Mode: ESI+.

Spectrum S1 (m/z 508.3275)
(89.060,137); (93.070,58) (C7H9+); (110.097,519) (C7H12N+); (133.086,70); (416.319,52); (434.327,84) (C26H44NO4+ (loss of C2H2O3)); (455.208,58); (472.305,112) (C28H42NO5+ (loss of 2 H2O))
(490.318,556) (C28H44NO6+ (loss of H2O)); (508.328,1000) (C28H46NO7+ (precursor))
ID: Composition C28H46NO7+; not identified further. Confidence 1.00. It comes off at 6.3 min.

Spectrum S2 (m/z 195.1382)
(93.070,660) (C7H9+); (95.086,999) (C7H11+); (107.086,582) (C8H11+ (loss of C4H8O2)); (119.086,1000) (C9H11+ (loss of C3H8O2)); (133.101,332) (C10H13+ (loss of C2H6O2)); (135.080,313) (C9H11O+ (loss of C3H8O)); (135.117,923) (C10H15+ (loss of C2H4O2)); (137.096,960) (C9H13O+ (loss of C3H6O))
(159.117,964) (C12H15+ (loss of 2 H2O)); (177.127,923) (C12H17O+ (loss of H2O))
ID: Composition C12H19O2+; not identified further. Confidence 1.00. It comes off at 6.3 min.

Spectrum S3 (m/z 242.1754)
(81.070,185) (C6H9+); (95.085,286) (C7H11+); (119.085,200) (C9H11+); (133.101,186) (C10H13+); (161.132,1000) (C12H17+ (loss of CH7NO3)); (171.117,245) (C13H15+ (loss of H9NO3)); (179.143,587) (C12H19O+ (loss of CH5NO2)); (189.127,377) (C13H17O+ (loss of 2 H2O + NH3))
(207.138,299) (C13H19O2+ (loss of H2O + NH3)); (242.175,224) (C13H24NO3+ (precursor))
ID: Composition C13H24NO3+; not identified further. Confidence 0.99. It comes off at 6.4 min.

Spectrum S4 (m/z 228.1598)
(85.065,220) (C5H9O+); (109.065,477) (C7H9O+); (113.060,966) (C6H9O2+); (135.080,926) (C9H11O+ (loss of C3H11NO2)); (146.038,194); (147.117,448) (C11H15+ (loss of CH7NO3)); (151.112,895) (C10H15O+ (loss of C2H7NO2)); (175.112,327) (C12H15O+ (loss of 2 H2O + NH3))
(193.122,1000) (C12H17O2+ (loss of H2O + NH3)); (211.133,534) (C12H19O3+ (loss of NH3))
ID: Composition C12H22NO3+; not identified further. Confidence 1.00. It comes off at 6.4 min.

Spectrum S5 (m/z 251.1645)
(93.070,415) (C7H9+); (111.081,350) (C7H11O+); (123.080,242) (C8H11O+); (133.101,386) (C10H13+); (151.112,250) (C10H15O+); (169.122,803) (C10H17O2+ (loss of C5H6O)); (205.123,291) (C13H17O2+ (loss of C2H6O)); (233.118,320)
(233.154,455) (C15H21O2+ (loss of H2O)); (251.164,1000) (C15H23O3+ (precursor))
ID: C15H23O3+; most likely C15H22O3 as [M+H]+. No structure assigned. Confidence 0.84. It comes off at 6.4 min.

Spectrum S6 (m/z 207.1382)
(105.070,339) (C8H9+); (119.086,405) (C9H11+ (loss of C4H8O2)); (133.101,412) (C10H13+ (loss of C3H6O2)); (147.117,494) (C11H15+ (loss of C2H4O2)); (149.096,650) (C10H13O+ (loss of C3H6O)); (161.096,672) (C11H13O+ (loss of C2H6O)); (161.133,401) (C12H17+ (loss of CH2O2)); (189.091,454)
(189.127,773) (C13H17O+ (loss of H2O)); (207.138,1000) (C13H19O2+ (precursor))
ID: Composition C13H19O2+; not identified further. Confidence 1.00. Co-elutes with S3, which gives this ion as a fragment: possibly formed in the source. It comes off at 6.5 min.

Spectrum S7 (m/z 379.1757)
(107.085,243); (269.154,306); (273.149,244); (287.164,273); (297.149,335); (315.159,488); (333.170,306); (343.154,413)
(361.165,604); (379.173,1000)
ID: Unknown. It comes off at 6.5 min.

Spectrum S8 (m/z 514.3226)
(81.070,103) (C6H9+); (89.060,566) (C4H9O2+); (99.044,1000) (C5H7O2+); (99.081,239) (C6H11O+); (114.091,232); (133.086,408) (C6H13O3+); (177.112,112) (C8H17O4+); (242.175,124) (C13H24NO3+)
(355.259,166); (497.296,123) (C23H45O11+ (loss of NH3))
ID: Composition C23H48NO11+; not identified further. Confidence 0.99. It comes off at 6.5 min.

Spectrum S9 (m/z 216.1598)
(81.070,99) (C6H9+); (93.070,101) (C7H9+); (97.101,91) (C7H13+); (121.101,439) (C9H13+ (loss of C2H9NO3)); (138.128,154) (C9H16N+ (loss of C2H6O3)); (139.112,366) (C9H15O+ (loss of C2H7NO2)); (149.096,113) (C10H13O+ (loss of CH9NO2)); (156.138,99) (C9H18NO+ (loss of C2H4O2))
(166.123,62) (C10H16NO+ (loss of CH6O2)); (184.133,1000) (C10H18NO2+ (loss of CH4O))
ID: C11H22NO3+; most likely C11H21NO3 as [M+H]+. No structure assigned. Confidence 1.00. It comes off at 6.5 min.

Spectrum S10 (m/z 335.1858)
(107.085,308) (C8H11+); (145.101,341) (C11H13+); (157.101,336) (C12H13+); (243.138,312) (C16H19O2+ (loss of C3H8O3)); (271.169,441) (C18H23O2+ (loss of CH2O2 + H2O)); (289.180,299) (C18H25O3+ (loss of CH2O2)); (299.164,405) (C19H23O3+ (loss of 2 H2O)); (317.138,352)
(317.175,828) (C19H25O4+ (loss of H2O)); (335.185,1000) (C19H27O5+ (precursor))
ID: Composition C19H27O5+; not identified further. Confidence 1.00. It comes off at 6.6 min.

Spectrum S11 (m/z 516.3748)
(75.044,522) (C3H7O2+); (89.060,696) (C4H9O2+); (101.060,339) (C5H9O2+); (103.075,538) (C5H11O2+); (115.075,754) (C6H11O2+); (117.055,722) (C5H9O3+); (117.091,386) (C6H13O2+); (133.086,1000) (C6H13O3+)
(173.118,452) (C9H17O3+); (191.128,479) (C9H19O4+)
ID: C24H54NO10+; most likely C24H50O10 as [M+NH4]+. No structure assigned. Confidence 0.95. It comes off at 6.6 min.

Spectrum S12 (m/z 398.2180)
(101.060,339) (C5H9O2+); (271.169,240) (C18H23O2+); (299.164,357) (C19H23O3+ (loss of CH9NO4)); (317.139,248) (C18H21O5+ (loss of C2H11NO2)); (317.175,692) (C19H25O4+ (loss of CH7NO3)); (345.170,810) (C20H25O5+ (loss of 2 H2O + NH3)); (363.143,409); (363.181,1000) (C20H27O6+ (loss of H2O + NH3))
(381.147,234); (381.195,382)
ID: C20H32NO7+; most likely C20H28O7 as [M+NH4]+. No structure assigned. Confidence 0.96. It comes off at 6.6 min.

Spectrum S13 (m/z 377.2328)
(85.065,482) (C5H9O+); (197.132,793) (C15H17+); (215.143,477) (C15H19O+); (239.180,364) (C18H23+); (257.154,335) (C17H21O2+); (257.190,1000) (C18H25O+); (281.190,312) (C20H25O+ (loss of C2H8O4)); (299.200,625) (C20H27O2+ (loss of C2H6O3))
(359.222,367) (C22H31O4+ (loss of H2O)); (377.233,410) (C22H33O5+ (precursor))
ID: Composition C22H33O5+; not identified further. Confidence 1.00. It comes off at 6.6 min.

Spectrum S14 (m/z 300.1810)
(113.060,101) (C6H9O2+); (113.096,97) (C7H13O+); (155.107,343) (C9H15O2+); (181.086,226) (C10H13O3+); (181.122,99) (C11H17O2+); (207.102,108) (C12H15O3+ (loss of C3H11NO2)); (223.133,377) (C13H19O3+ (loss of C2H7NO2)); (225.112,252) (C12H17O4+ (loss of C3H9NO))
(265.144,457) (C15H21O4+ (loss of H2O + NH3)); (283.154,1000) (C15H23O5+ (loss of NH3))
ID: C15H26NO5+; most likely C15H22O5 as [M+NH4]+. No structure assigned. Confidence 0.99. It comes off at 6.6 min.

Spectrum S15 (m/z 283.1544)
(107.086,124) (C8H11+); (111.080,89) (C7H11O+); (113.060,74) (C6H9O2+); (125.096,1000) (C8H13O+); (139.075,136) (C8H11O2+); (181.086,147) (C10H13O3+); (205.123,83) (C13H17O2+ (loss of C2H6O3)); (219.138,81) (C14H19O2+ (loss of CH2O2 + H2O))
(223.132,116) (C13H19O3+ (loss of C2H4O2)); (265.144,124) (C15H21O4+ (loss of H2O))
ID: Composition C15H23O5+; not identified further. Confidence 1.00. It comes off at 6.6 min.

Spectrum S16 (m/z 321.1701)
(134.096,433); (142.087,228); (171.117,198) (C13H15+); (243.138,226) (C16H19O2+ (loss of C2H6O3)); (257.154,392) (C17H21O2+ (loss of CH2O2 + H2O)); (261.149,201) (C16H21O3+ (loss of C2H4O2)); (275.165,282) (C17H23O3+ (loss of CH2O2)); (285.149,315) (C18H21O3+ (loss of 2 H2O))
(303.159,513) (C18H23O4+ (loss of H2O)); (321.169,1000) (C18H25O5+ (precursor))
ID: Composition C18H25O5+; not identified further. Confidence 0.99. It comes off at 6.6 min.

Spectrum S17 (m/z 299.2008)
(119.086,202) (C9H11+); (121.101,153) (C9H13+); (123.080,557) (C8H11O+); (147.117,204) (C11H15+); (197.132,382) (C15H17+); (211.112,375) (C15H15O+ (loss of C5H12O)); (221.116,170); (253.195,695) (C19H25+ (loss of CH2O2))
(281.190,410) (C20H25O+ (loss of H2O)); (299.201,1000) (C20H27O2+ (precursor))
ID: Composition C20H27O2+; not identified further. Confidence 1.00. It comes off at 6.6 min.

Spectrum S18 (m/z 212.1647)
(81.070,352) (C6H9+); (83.086,378) (C6H11+); (93.070,330) (C7H9+); (107.086,257) (C8H11+); (121.101,182) (C9H13+ (loss of C3H9NO2)); (149.133,744) (C11H17+ (loss of CH5NO2)); (159.117,172) (C12H15+ (loss of 2 H2O + NH3)); (166.159,934) (C11H20N+ (loss of CH2O2))
(167.143,222) (C11H19O+ (loss of CH3NO)); (212.164,1000) (C12H22NO2+ (precursor))
ID: Composition C12H22NO2+; not identified further. Confidence 1.00. It comes off at 6.6 min.

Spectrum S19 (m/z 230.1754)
(81.070,71) (C6H9+); (83.086,97) (C6H11+); (93.070,71) (C7H9+); (107.085,66) (C8H11+); (149.132,251) (C11H17+ (loss of CH7NO3)); (166.159,324) (C11H20N+ (loss of CH2O2 + H2O)); (167.143,101) (C11H19O+ (loss of CH5NO2)); (184.170,76) (C11H22NO+ (loss of CH2O2))
(194.154,79) (C12H20NO+ (loss of 2 H2O)); (212.164,1000) (C12H22NO2+ (loss of H2O))
ID: C12H24NO3+; most likely C12H23NO3 as [M+H]+. No structure assigned. Confidence 0.98. It comes off at 6.6 min.
Possible structures for C12H23NO3 [M+H]+ (probability): 12-amino-12-oxododecanoic acid, NC(=O)CCCCCCCCCCC(=O)O (in silico) 0.21; other 0.79

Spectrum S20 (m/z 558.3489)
(81.070,79) (C6H9+); (87.044,103) (C4H7O2+); (89.060,512) (C4H9O2+); (99.044,1000) (C5H7O2+); (99.080,209) (C6H11O+); (133.086,469) (C6H13O3+); (143.107,65) (C8H15O2+); (177.113,94) (C8H17O4+)
(239.148,55) (C10H23O6+); (541.321,75) (C25H49O12+ (loss of NH3))
ID: C25H52NO12+; most likely C25H48O12 as [M+NH4]+. No structure assigned. Confidence 0.98. It comes off at 6.6 min.

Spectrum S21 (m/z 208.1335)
(84.960,58); (100.076,102) (C5H10NO+); (135.044,811) (C8H7O2+ (loss of C4H11N)); (143.997,18); (208.133,1000) (C12H18NO2+ (precursor))
ID: Composition C12H18NO2+; not identified further. Confidence 1.00. It comes off at 6.6 min.

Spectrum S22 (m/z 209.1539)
(93.070,410) (C7H9+); (99.080,426) (C6H11O+); (107.086,431) (C8H11+); (109.101,441) (C8H13+); (121.101,813) (C9H13+ (loss of C4H8O2)); (133.101,370) (C10H13+ (loss of C3H8O2)); (145.101,349) (C11H13+ (loss of C2H8O2)); (149.096,1000) (C10H13O+ (loss of C3H8O))
(163.112,506) (C11H15O+ (loss of C2H6O)); (191.107,528)
ID: Composition C13H21O2+; not identified further. Confidence 1.00. It comes off at 6.7 min.

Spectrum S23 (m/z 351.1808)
(107.086,368) (C8H11+); (125.060,668) (C7H9O2+); (145.101,374) (C11H13+); (153.091,611) (C9H13O2+); (157.101,357) (C12H13+); (159.117,450) (C12H15+); (287.164,518) (C18H23O3+ (loss of CH2O2 + H2O)); (315.159,493) (C19H23O4+ (loss of 2 H2O))
(333.170,700) (C19H25O5+ (loss of H2O)); (351.179,1000) (C19H27O6+ (precursor))
ID: C19H27O6+; most likely C19H26O6 as [M+H]+. No structure assigned. Confidence 0.72. It comes off at 6.7 min.

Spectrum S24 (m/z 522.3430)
(81.070,34) (C6H9+); (93.070,35) (C7H9+); (105.070,22); (109.065,23); (110.096,630) (C7H12N+); (430.333,43) (C27H44NO3+ (loss of C2H4O4)); (448.341,128) (C27H46NO4+ (loss of C2H2O3)); (486.322,130) (C29H44NO5+ (loss of 2 H2O))
(504.332,471) (C29H46NO6+ (loss of H2O)); (522.343,1000) (C29H48NO7+ (precursor))
ID: Composition C29H48NO7+; not identified further. Confidence 1.00. It comes off at 6.7 min.

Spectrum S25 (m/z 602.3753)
(81.070,99) (C6H9+); (87.044,160) (C4H7O2+); (89.060,892) (C4H9O2+); (99.044,1000) (C5H7O2+); (99.080,237) (C6H11O+); (133.086,686) (C6H13O3+); (143.107,82) (C8H15O2+); (177.112,165) (C8H17O4+)
(347.206,80); (391.233,82)
ID: C27H56NO13+; most likely C27H52O13 as [M+NH4]+. No structure assigned. Confidence 1.00. It comes off at 6.7 min.

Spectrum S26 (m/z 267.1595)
(87.044,467) (C4H7O2+); (107.086,447) (C8H11+); (121.101,565) (C9H13+); (133.101,394) (C10H13+); (145.101,392) (C11H13+); (163.112,479) (C11H15O+); (189.127,429) (C13H17O+ (loss of C2H6O3)); (231.138,533) (C15H19O2+ (loss of 2 H2O))
(249.148,709) (C15H21O3+ (loss of H2O)); (267.159,1000) (C15H23O4+ (precursor))
ID: Composition C15H23O4+; not identified further. Confidence 1.00. It comes off at 6.7 min.

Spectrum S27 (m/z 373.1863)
(83.049,144) (C5H7O+); (95.086,43) (C7H11+); (101.060,237) (C5H9O2+); (111.044,670) (C6H7O2+); (129.055,284) (C6H9O3+); (147.065,60) (C6H11O4+); (169.086,168) (C9H13O3+); (187.097,1000) (C9H15O4+)
(227.128,106) (C12H19O4+); (373.187,245) (C18H29O8+ (precursor))
ID: Composition C18H29O8+; not identified further. Confidence 0.96. It comes off at 6.7 min.

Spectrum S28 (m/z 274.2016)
(81.070,275) (C6H9+); (83.086,266) (C6H11+); (95.086,663) (C7H11+); (97.101,245) (C7H13+); (109.101,513) (C8H13+); (175.148,1000) (C13H19+ (loss of CH9NO4)); (193.159,768) (C13H21O+ (loss of CH7NO3)); (211.169,598) (C13H23O2+ (loss of CH5NO2))
(228.196,573) (C13H26NO2+ (loss of CH2O2)); (229.180,402) (C13H25O3+ (loss of CH3NO))
ID: Composition C14H28NO4+; not identified further. Confidence 1.00. It comes off at 6.7 min.

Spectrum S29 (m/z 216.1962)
(81.070,322) (C6H9+); (83.086,531) (C6H11+); (95.086,235) (C7H11+); (97.065,183) (C6H9O+); (97.101,423) (C7H13+); (107.086,359) (C8H11+); (121.101,288) (C9H13+ (loss of C3H13NO2)); (163.148,1000) (C12H19+ (loss of 2 H2O + NH3))
(181.159,476) (C12H21O+ (loss of H2O + NH3)); (198.185,223) (C12H24NO+ (loss of H2O))
ID: Composition C12H26NO2+; not identified further. Confidence 1.00. It comes off at 6.8 min.

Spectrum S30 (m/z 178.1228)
(81.070,203) (C6H9+ (loss of C5H7NO)); (95.049,23); (95.086,65) (C7H11+ (loss of C4H5NO)); (100.076,24); (105.034,1000) (C7H5O+ (loss of C4H11N)); (137.133,27); (144.050,23); (153.056,33)
(178.123,779) (C11H16NO+ (precursor))
ID: Composition C11H16NO+; not identified further. Confidence 1.00. It comes off at 6.8 min.

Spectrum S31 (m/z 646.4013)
(81.070,94) (C6H9+); (87.044,156) (C4H7O2+); (89.060,901) (C4H9O2+); (99.044,1000) (C5H7O2+); (99.081,200) (C6H11O+); (133.086,646) (C6H13O3+); (143.107,71) (C8H15O2+); (177.112,154) (C8H17O4+)
(347.208,53); (391.233,63)
ID: C29H60NO14+; most likely C29H56O14 as [M+NH4]+. No structure assigned. Likely class: Carboxylic acids and derivatives. Confidence 0.98. It comes off at 6.8 min.
Possible structures for C29H56O14 [M+NH4]+ (probability): C#CCOCCOCCOCCOCCOCCOCCOCCOCCOCCOCCOCCOCCOCCO 0.21; other 0.79

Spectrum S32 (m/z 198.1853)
(81.070,431) (C6H9+); (83.086,914) (C6H11+); (91.054,620) (C7H7+); (95.086,406) (C7H11+); (97.101,601) (C7H13+); (107.085,420) (C8H11+ (loss of C4H13NO)); (163.148,973) (C12H19+ (loss of H2O + NH3)); (181.086,441)
(181.158,521) (C12H21O+ (loss of NH3)); (198.185,1000) (C12H24NO+ (precursor))
ID: Composition C12H24NO+; not identified further. Confidence 1.00. It comes off at 6.8 min.

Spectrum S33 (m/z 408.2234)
(83.049,43) (C5H7O+); (101.060,112) (C5H9O2+); (111.044,267) (C6H7O2+); (129.055,118) (C6H9O3+); (147.065,32); (169.086,60) (C9H13O3+); (187.097,1000) (C9H15O4+); (227.127,29)
(245.139,191) (C12H21O5+); (373.186,295) (C18H29O8+ (loss of H2O + NH3))
ID: C18H34NO9+; most likely C18H30O9 as [M+NH4]+. No structure assigned. Confidence 0.99. It comes off at 6.8 min.
Possible structures for C18H30O9 [M+NH4]+ (probability): CC(COC(=O)CCCCC(=O)O)OCC(C)OC(=O)CCCCC(=O)O 0.19; CC(COCC(C)OC(=O)CCCCC(=O)O)OC(=O)CCCCC(=O)O (in silico) 0.08; other 0.73

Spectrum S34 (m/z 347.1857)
(133.101,204) (C10H13+); (145.101,195) (C11H13+); (159.117,196) (C12H15+); (171.117,188) (C13H15+); (283.170,329) (C19H23O2+ (loss of CH2O2 + H2O)); (301.180,297) (C19H25O3+ (loss of CH2O2)); (311.165,279) (C20H23O3+ (loss of 2 H2O)); (329.139,254)
(329.175,508) (C20H25O4+ (loss of H2O)); (347.186,1000) (C20H27O5+ (precursor))
ID: Composition C20H27O5+; not identified further. Confidence 1.00. It comes off at 6.8 min.

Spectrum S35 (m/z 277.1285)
(105.018,65) (C3H5O4+); (115.039,64) (C5H7O3+); (129.018,103) (C5H5O4+); (133.050,151) (C5H9O4+); (139.003,43); (157.014,21); (157.050,1000) (C7H9O4+); (203.091,38) (C9H15O5+ (loss of C3H6O2))
ID: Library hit: Triethyl citrate; C12H20O7; [M+H]+; O(CC)C(=O)C(O)(CC(=O)OCC)CC(=O)OCC. It comes off at 6.9 min.

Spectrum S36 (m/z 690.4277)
(81.070,94) (C6H9+); (87.044,185) (C4H7O2+); (89.060,925) (C4H9O2+); (99.044,1000) (C5H7O2+); (99.081,192) (C6H11O+); (117.055,53) (C5H9O3+); (133.086,592) (C6H13O3+); (143.107,65) (C8H15O2+)
(177.112,175) (C8H17O4+); (391.232,51)
ID: C31H64NO15+; most likely C31H60O15 as [M+NH4]+. No structure assigned. Likely class: Organooxygen compounds. Confidence 0.99. It comes off at 6.9 min.
Possible structures for C31H60O15 [M+NH4]+ (probability): C#CCOCCOCCOCCOCCOCCOCCOCCOCCOCCOCCOCCOCCOCCOCCO 0.19; C=CC(=O)OCCOCCOCCOCCOCCOCCOCCOCCOCCOCCOCCOCCOCCOCC 0.06; other 0.75

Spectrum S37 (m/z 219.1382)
(121.065,64) (C8H9O+ (loss of C6H10O)); (135.080,55) (C9H11O+ (loss of C5H8O)); (137.096,137) (C9H13O+ (loss of C5H6O)); (149.060,56) (C9H9O2+ (loss of C5H10)); (159.117,62) (C12H15+ (loss of C2H4O2)); (163.075,173) (C10H11O2+ (loss of C4H8)); (164.083,262) (C10H12O2+•); (177.091,1000) (C11H13O2+ (loss of C3H6))
(191.107,86) (C12H15O2+ (loss of C2H4)); (219.138,604) (C14H19O2+ (precursor))
ID: Composition C14H19O2+; not identified further. Confidence 0.99. It comes off at 6.9 min.
Possible structures for C14H18O2 [M+H]+ (probability): 2,2,7,7-tetramethyl-3,6-dihydrofuro[3,2-g][1]benzofuran, CC1(C)Cc2ccc3c(c2O1)OC(C)(C)C3 0.07; 3,8-dimethyl-2,3,4,7,8,9-hexahydropyrano[2,3-g]chromene, CC1COc2cc3c(cc2C1)OCC(C)C3 0.05; 2,2-dimethyl-7-(2-methylprop-2-enoxy)-3H-1-benzofuran, C=C(C)COc1cccc2c1OC(C)(C)C2 0.04; other 0.84

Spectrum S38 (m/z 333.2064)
(93.070,164) (C7H9+); (119.086,150) (C9H11+); (121.101,203) (C9H13+); (125.060,1000) (C7H9O2+); (133.101,154) (C10H13+); (151.075,182) (C9H11O2+); (159.117,155) (C12H15+); (297.185,149) (C20H25O2+ (loss of 2 H2O))
(315.196,291) (C20H27O3+ (loss of H2O)); (333.206,202) (C20H29O4+ (precursor))
ID: Composition C20H29O4+; not identified further. Confidence 1.00. It comes off at 6.9 min.

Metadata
Source given for the study: environmental samples
Acquired on: Q Exactive
Preparation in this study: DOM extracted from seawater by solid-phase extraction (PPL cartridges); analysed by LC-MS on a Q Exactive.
Setting: coral reef
Material: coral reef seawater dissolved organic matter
Extract: solid-phase extraction (PPL)
Method: Q Exactive LC-MS
Project: DOM - Curacao Coral Reef
